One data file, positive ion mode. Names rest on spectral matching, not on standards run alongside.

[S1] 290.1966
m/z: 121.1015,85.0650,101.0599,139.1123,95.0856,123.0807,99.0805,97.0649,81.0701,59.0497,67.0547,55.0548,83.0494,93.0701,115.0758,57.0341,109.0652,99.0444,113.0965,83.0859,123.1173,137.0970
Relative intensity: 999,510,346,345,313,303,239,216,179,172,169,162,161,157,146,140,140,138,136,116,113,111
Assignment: Fragment formulas: 139.1123 C9H15O+, 101.0599 C5H9O2+, 85.0650 C5H9O+. Ion formula C14H28NO5+; adduct and structure open. RT 4.3 min.

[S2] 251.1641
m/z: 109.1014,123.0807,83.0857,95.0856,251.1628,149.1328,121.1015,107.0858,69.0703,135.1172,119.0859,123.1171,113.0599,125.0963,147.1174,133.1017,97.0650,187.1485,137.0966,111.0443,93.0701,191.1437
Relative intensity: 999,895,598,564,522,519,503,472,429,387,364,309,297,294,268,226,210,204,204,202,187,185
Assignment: No annotation. RT 4.3 min.

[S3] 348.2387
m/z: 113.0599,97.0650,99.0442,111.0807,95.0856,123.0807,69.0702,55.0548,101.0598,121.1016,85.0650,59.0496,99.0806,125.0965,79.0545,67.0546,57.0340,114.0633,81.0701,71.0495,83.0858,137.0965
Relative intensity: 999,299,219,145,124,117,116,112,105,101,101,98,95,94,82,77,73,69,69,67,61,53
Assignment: Fragment formulas: 113.0599 C6H9O2+, 111.0807 C7H11O+, 99.0442 C5H7O2+, 97.0650 C6H9O+, 95.0856 C7H11+, 69.0702 C5H9+. Ion C17H34NO6+, likely [M+NH4]+ of C17H30O6; structure open. RT 4.3 min.

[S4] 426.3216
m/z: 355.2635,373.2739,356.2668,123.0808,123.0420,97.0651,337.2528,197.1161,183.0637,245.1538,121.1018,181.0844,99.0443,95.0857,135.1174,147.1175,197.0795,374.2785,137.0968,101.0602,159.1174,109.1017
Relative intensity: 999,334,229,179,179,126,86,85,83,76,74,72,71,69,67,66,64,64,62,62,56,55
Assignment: Assigned ions: 373.2739 C24H37O3+, 355.2635 C24H35O2+, 337.2528 C24H33O+. [M+NH4]+ of C24H40O5. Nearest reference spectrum cholic acid, OC1CC2C(C(O)CC3CC(O)CCC32C)C2CCC(C(C)CCC(=O)O)C12C; the fit is partial, so an isomer is as likely. Compound class: Lipids and lipid-like molecules > Steroids and steroid derivatives. RT 4.3 min.

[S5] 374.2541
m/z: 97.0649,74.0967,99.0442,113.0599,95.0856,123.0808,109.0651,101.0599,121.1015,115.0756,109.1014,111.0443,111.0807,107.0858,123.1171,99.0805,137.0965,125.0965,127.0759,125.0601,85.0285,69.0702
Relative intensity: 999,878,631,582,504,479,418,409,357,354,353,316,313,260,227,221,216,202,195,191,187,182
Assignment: Main product ions: 113.0599 C6H9O2+, 99.0442 C5H7O2+, 97.0649 C6H9O+, 95.0856 C7H11+. Ion formula C19H36NO6+; adduct and structure open. RT 4.3 min.

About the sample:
Sample origin: Mus musculus
Mass spectrometer: Q Exactive
Material: feces
Treatment: mono-colonized with Bacteroides massiliensis
Title: Mono-Colonized GF Reporter Mice
MassIVE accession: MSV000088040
